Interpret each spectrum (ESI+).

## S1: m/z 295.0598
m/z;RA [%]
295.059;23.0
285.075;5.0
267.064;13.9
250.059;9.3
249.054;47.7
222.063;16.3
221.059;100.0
Composition C17H11O5+; not identified further. Estimated probability 1.00. Observed at 267 s.
Peak assignments: 295.059: C17H11O5+ precursor; 267.064: C16H11O4+; 249.054: C16H9O3+; 221.059: C15H9O2+

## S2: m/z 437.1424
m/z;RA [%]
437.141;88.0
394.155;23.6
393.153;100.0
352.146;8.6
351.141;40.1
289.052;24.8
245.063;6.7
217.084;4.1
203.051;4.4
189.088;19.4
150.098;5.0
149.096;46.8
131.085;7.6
C19H26NaO10+; most likely C19H26O10 as [M+Na]+. No structure assigned. Estimated probability 0.96. Observed at 231 s.
Peak assignments: 437.141: C19H26NaO10+ precursor; 393.153: C18H26NaO8+; 351.141: C16H24NaO7+; 289.052: C9H14NaO9+; 245.063: C8H14NaO7+; 203.051: C6H12NaO6+; 189.088: C10H14NaO2+; 149.096: C10H13O+; 131.085: C10H11+

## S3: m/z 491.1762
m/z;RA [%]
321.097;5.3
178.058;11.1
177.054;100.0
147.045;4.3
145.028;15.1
C21H31O13+; most likely C21H30O13 as [M+H]+. No structure assigned. Class: Fatty Acyls. Estimated probability 0.99. Observed at 193 s.
Peak assignments: 177.054: C10H9O3+; 145.028: C9H5O2+
Chance of each structure for C21H30O13 [M+H]+: COc1cc(C=CC(=O)OCC2OC(OCC(O)C(O)C(O)CO)C(O)C(O)C2O)ccc1O (in silico) 0.20; none of these 0.80

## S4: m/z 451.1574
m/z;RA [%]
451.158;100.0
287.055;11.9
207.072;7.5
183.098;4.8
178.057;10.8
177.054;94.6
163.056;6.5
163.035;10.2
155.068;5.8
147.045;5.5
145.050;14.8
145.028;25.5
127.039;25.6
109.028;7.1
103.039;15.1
Not annotated. Observed at 239 s.

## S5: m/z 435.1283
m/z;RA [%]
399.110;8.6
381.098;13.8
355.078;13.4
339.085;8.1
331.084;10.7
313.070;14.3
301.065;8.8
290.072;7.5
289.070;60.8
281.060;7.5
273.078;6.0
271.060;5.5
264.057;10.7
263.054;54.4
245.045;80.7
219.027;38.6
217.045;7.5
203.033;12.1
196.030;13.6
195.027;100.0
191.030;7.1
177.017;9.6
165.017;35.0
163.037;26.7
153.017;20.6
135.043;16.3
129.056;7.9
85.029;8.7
C21H23O10+; most likely C21H22O10 as [M+H]+. No structure assigned. Class: Flavonoids. Estimated probability 0.97. Observed at 221 s.
Peak assignments: 381.098: C21H17O7+; 355.078: C19H15O7+; 339.085: C19H15O6+; 313.070: C17H13O6+; 289.070: C15H13O6+; 271.060: C15H11O5+; 263.054: C13H11O6+; 245.045: C13H9O5+; 219.027: C11H7O5+; 203.033: C11H7O4+; 195.027: C9H7O5+; 177.017: C9H5O4+; 165.017: C8H5O4+; 153.017: C7H5O4+; 135.043: C8H7O2+; 85.029: C4H5O2+

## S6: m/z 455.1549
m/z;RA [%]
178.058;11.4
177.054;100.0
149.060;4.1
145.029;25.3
Composition C21H27O11+; not identified further. Estimated probability 0.93. Observed at 215 s.
Peak assignments: 177.054: C10H9O3+; 149.060: C9H9O2+; 145.029: C9H5O2+

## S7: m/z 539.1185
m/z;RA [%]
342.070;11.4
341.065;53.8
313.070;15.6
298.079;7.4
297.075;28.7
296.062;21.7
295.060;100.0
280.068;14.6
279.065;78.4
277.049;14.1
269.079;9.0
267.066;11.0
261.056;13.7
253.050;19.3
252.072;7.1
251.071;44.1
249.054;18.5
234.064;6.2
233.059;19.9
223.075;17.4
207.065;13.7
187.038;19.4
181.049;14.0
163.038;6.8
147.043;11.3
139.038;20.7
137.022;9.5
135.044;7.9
[M+H]+ of C27H22O12: Lithospermic acid, O=C(C=Cc1ccc(O)c2c1C(C(=O)O)C(c1ccc(O)c(O)c1)O2)OC(Cc1ccc(O)c(O)c1)C(=O)O, or an isomer much like it. Estimated probability 0.91. Observed at 251 s.
Peak assignments: 341.065: C18H13O7+; 313.070: C17H13O6+; 297.075: C17H13O5+; 295.060: C17H11O5+; 279.065: C17H11O4+; 277.049: C17H9O4+; 269.079: C16H13O4+; 267.066: C16H11O4+; 261.056: C17H9O3+; 253.050: C15H9O4+; 251.071: C16H11O3+; 249.054: C16H9O3+; 233.059: C16H9O2+; 223.075: C15H11O2+; 207.065: C11H11O4+; 187.038: C11H7O3+; 181.049: C9H9O4+; 163.038: C9H7O3+; 147.043: C9H7O2+; 139.038: C7H7O3+; 137.022: C7H5O3+; 135.044: C8H7O2+
Chance of each structure for C27H22O12 [M+H]+: Lithospermic acid, O=C(C=Cc1ccc(O)c2c1C(C(=O)O)C(c1ccc(O)c(O)c1)O2)OC(Cc1ccc(O)c(O)c1)C(=O)O 0.19; O=C(O)C=Cc1ccc(O)c2c1C(C(=O)OC(Cc1ccc(O)c(O)c1)C(=O)O)C(c1ccc(O)c(O)c1)O2 0.11; O=C(O)C=Cc1ccc(O)c(O)c1C(=Cc1ccc(O)c(O)c1)C(=O)OC(Cc1ccc(O)c(O)c1)C(=O)O 0.03; none of these 0.67

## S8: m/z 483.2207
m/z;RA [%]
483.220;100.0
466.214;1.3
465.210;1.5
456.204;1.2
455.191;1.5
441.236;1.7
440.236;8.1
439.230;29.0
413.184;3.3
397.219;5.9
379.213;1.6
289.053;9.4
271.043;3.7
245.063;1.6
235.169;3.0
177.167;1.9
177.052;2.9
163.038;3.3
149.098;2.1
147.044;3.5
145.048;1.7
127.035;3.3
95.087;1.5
C22H36NaO10+; most likely C22H36O10 as [M+Na]+. No structure assigned. Estimated probability 0.96. Observed at 256 s.
Peak assignments: 483.220: C22H36NaO10+ precursor; 465.210: C22H34NaO9+; 439.230: C21H36NaO8+; 397.219: C19H34NaO7+; 379.213: C21H31O6+; 245.063: C8H14NaO7+; 235.169: C15H23O2+; 177.052: C8H10NaO3+; 163.038: C9H7O3+; 147.044: C9H7O2+; 145.048: C4H10NaO4+

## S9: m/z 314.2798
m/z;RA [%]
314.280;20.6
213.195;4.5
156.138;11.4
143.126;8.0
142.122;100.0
C17H36N3O2+; most likely C17H35N3O2 as [M+H]+. No structure assigned. Estimated probability 0.93. Observed at 216 s.
Peak assignments: 314.280: C17H36N3O2+ precursor; 213.195: C12H25N2O+; 156.138: C9H18NO+; 142.122: C8H16NO+

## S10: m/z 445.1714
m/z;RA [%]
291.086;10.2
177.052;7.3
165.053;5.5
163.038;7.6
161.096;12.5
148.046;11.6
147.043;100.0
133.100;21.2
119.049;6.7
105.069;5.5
C20H29O11+; most likely C20H28O11 as [M+H]+. No structure assigned. Class: Fatty Acyls. Estimated probability 0.96. Observed at 200 s.
Peak assignments: 163.038: C9H7O3+; 161.096: C11H13O+; 147.043: C9H7O2+; 133.100: C10H13+; 119.049: C8H7O+; 105.069: C8H9+
Chance of each structure for C20H28O11 [M+H]+: CC(O)(CO)C(O)COC1OC(COC(=O)C=Cc2ccc(O)cc2)C(O)C(O)C1O (in silico) 0.14; none of these 0.86

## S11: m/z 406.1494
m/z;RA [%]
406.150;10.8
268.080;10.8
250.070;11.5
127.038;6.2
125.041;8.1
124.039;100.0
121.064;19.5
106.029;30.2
C20H24NO8+; most likely C20H23NO8 as [M+H]+. No structure assigned. Class: Organooxygen compounds. Estimated probability 0.93. Observed at 219 s.
Peak assignments: 406.150: C20H24NO8+ precursor; 268.080: C12H14NO6+; 250.070: C12H12NO5+; 127.038: C6H7O3+; 124.039: C6H6NO2+; 121.064: C8H9O+; 106.029: C6H4NO+
Chance of each structure for C20H23NO8 [M+H]+: O=C(OCC1OC(Oc2ccc(CCO)cc2)C(O)C(O)C1O)c1cccnc1 (in silico) 0.09; O=C(OCC1OC(OCCc2ccc(O)cc2)C(O)C(O)C1O)c1cccnc1 (in silico) 0.08; none of these 0.83

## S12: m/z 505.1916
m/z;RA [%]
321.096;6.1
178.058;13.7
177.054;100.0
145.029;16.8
C22H33O13+; most likely C22H32O13 as [M+H]+. No structure assigned. Estimated probability 0.99. Observed at 203 s.
Peak assignments: 177.054: C10H9O3+; 145.029: C9H5O2+
Chance of each structure for C22H32O13 [M+H]+: COc1cc(C=CC(=O)OCC2OC(OCC(O)C(O)C(O)C(C)O)C(O)C(O)C2O)ccc1O (in silico) 0.20; none of these 0.80

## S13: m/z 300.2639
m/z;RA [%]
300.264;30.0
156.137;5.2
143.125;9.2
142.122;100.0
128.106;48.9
Ion C16H34N3O2+; neutral C16H33N3O2, RDBE 2; structure open. Observed at 193 s.
Peak assignments: 300.264: C16H34N3O2+ precursor; 156.137: C9H18NO+; 142.122: C8H16NO+; 128.106: C7H14NO+

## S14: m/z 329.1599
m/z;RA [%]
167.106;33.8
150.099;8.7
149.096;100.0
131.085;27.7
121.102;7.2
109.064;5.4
Composition C16H25O7+; not identified further. Estimated probability 0.97. Observed at 205 s.
Peak assignments: 167.106: C10H15O2+; 149.096: C10H13O+; 131.085: C10H11+; 121.102: C9H13+; 109.064: C7H9O+

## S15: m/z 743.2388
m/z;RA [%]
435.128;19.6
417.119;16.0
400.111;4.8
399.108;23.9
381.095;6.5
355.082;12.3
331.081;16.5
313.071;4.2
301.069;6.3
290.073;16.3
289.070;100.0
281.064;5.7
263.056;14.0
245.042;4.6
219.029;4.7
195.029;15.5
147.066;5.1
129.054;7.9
C33H43O19+; most likely C33H42O19 as [M+H]+. No structure assigned. Class: Flavonoids. Estimated probability 0.97. Observed at 222 s.
Peak assignments: 435.128: C21H23O10+; 417.119: C21H21O9+; 399.108: C21H19O8+; 381.095: C21H17O7+; 355.082: C19H15O7+; 331.081: C17H15O7+; 313.071: C17H13O6+; 301.069: C16H13O6+; 289.070: C15H13O6+; 281.064: C13H13O7+; 263.056: C13H11O6+; 219.029: C11H7O5+; 195.029: C9H7O5+; 147.066: C6H11O4+; 129.054: C6H9O3+

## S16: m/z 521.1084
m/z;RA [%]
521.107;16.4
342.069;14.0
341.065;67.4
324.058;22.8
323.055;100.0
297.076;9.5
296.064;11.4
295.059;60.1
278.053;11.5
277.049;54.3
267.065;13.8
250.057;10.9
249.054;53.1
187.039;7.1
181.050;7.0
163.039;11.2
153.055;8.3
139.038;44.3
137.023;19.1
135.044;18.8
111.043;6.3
C27H21O11+; most likely C27H20O11 as [M+H]+. No structure assigned. Estimated probability 0.95. Observed at 242 s.
Peak assignments: 521.107: C27H21O11+ precursor; 341.065: C18H13O7+; 323.055: C18H11O6+; 297.076: C17H13O5+; 295.059: C17H11O5+; 277.049: C17H9O4+; 267.065: C16H11O4+; 249.054: C16H9O3+; 187.039: C11H7O3+; 181.050: C9H9O4+; 163.039: C9H7O3+; 153.055: C8H9O3+; 139.038: C7H7O3+; 137.023: C7H5O3+; 135.044: C8H7O2+; 111.043: C6H7O2+
Chance of each structure for C27H22O12 [M+H-H2O]+: Lithospermic acid, O=C(C=Cc1ccc(O)c2c1C(C(=O)O)C(c1ccc(O)c(O)c1)O2)OC(Cc1ccc(O)c(O)c1)C(=O)O 0.09; O=C(O)C=Cc1ccc(O)c2c1C(C(=O)OC(Cc1ccc(O)c(O)c1)C(=O)O)C(c1ccc(O)c(O)c1)O2 0.08; none of these 0.83

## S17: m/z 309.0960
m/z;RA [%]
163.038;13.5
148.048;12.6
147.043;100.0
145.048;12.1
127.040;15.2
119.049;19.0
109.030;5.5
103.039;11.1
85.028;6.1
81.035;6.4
Composition C15H17O7+; not identified further. Class: Cinnamic acids and derivatives. Estimated probability 1.00. Observed at 233 s.
Peak assignments: 163.038: C9H7O3+; 147.043: C9H7O2+; 127.040: C6H7O3+; 119.049: C8H7O+; 103.039: C4H7O3+; 85.028: C4H5O2+

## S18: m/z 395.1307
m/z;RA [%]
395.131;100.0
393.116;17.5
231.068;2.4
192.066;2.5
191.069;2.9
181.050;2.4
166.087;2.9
No annotation. Observed at 207 s.

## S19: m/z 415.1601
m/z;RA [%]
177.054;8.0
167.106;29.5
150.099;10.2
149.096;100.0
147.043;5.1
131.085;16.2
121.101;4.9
Composition C19H27O10+; not identified further. Estimated probability 0.92. Observed at 231 s.
Peak assignments: 177.054: C10H9O3+; 167.106: C10H15O2+; 149.096: C10H13O+; 147.043: C9H7O2+; 131.085: C10H11+; 121.101: C9H13+

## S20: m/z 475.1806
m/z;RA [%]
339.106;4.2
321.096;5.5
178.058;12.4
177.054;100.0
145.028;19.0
C21H31O12+; most likely C21H30O12 as [M+H]+. No structure assigned. Class: Fatty Acyls. Estimated probability 0.99. Observed at 208 s.
Peak assignments: 339.106: C16H19O8+; 177.054: C10H9O3+; 145.028: C9H5O2+

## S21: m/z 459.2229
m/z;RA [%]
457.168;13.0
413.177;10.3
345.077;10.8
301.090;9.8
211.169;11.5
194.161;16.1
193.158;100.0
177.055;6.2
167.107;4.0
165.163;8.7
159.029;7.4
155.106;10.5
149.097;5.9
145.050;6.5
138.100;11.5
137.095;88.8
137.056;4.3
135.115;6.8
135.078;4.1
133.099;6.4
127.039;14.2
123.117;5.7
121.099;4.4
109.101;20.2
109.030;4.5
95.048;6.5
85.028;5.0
C22H35O10+; most likely C22H34O10 as [M+H]+. No structure assigned. Estimated probability 0.93. Observed at 224 s.
Peak assignments: 413.177: C20H29O9+; 301.090: C13H17O8+; 211.169: C13H23O2+; 193.158: C13H21O+; 177.055: C10H9O3+; 167.107: C10H15O2+; 165.163: C12H21+; 159.029: C6H7O5+; 155.106: C9H15O2+; 149.097: C10H13O+; 145.050: C6H9O4+; 137.095: C9H13O+; 135.115: C10H15+; 127.039: C6H7O3+; 123.117: C9H15+; 109.101: C8H13+; 95.048: C6H7O+; 85.028: C4H5O2+
Chance of each structure for C22H34O10 [M+H]+: CC1=CC(=O)CC(C)(C)C1CCC(C)OC1OC(COC(=O)CC(=O)O)C(O)C(O)C1O 0.30; none of these 0.70

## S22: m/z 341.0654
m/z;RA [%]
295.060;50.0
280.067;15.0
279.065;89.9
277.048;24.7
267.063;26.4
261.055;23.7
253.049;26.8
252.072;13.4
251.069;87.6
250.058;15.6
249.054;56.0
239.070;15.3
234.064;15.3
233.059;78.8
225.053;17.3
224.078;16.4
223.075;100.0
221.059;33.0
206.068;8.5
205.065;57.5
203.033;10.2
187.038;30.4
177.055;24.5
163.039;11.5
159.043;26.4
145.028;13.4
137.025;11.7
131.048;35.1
Composition C18H13O7+; not identified further. Estimated probability 0.99. Observed at 250 s.
Peak assignments: 295.060: C17H11O5+; 279.065: C17H11O4+; 277.048: C17H9O4+; 267.063: C16H11O4+; 261.055: C17H9O3+; 253.049: C15H9O4+; 251.069: C16H11O3+; 249.054: C16H9O3+; 239.070: C15H11O3+; 233.059: C16H9O2+; 225.053: C14H9O3+; 223.075: C15H11O2+; 221.059: C15H9O2+; 205.065: C15H9O+; 203.033: C11H7O4+; 187.038: C11H7O3+; 177.055: C10H9O3+; 163.039: C9H7O3+; 159.043: C10H7O2+; 145.028: C9H5O2+; 131.048: C9H7O+

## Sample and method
Source given for the study: food metagenome
MS platform: maXis
Run details: method: dilution 1x; material: Garden mint (chocolate)
Data set: GFOP - subsets - Qemistree
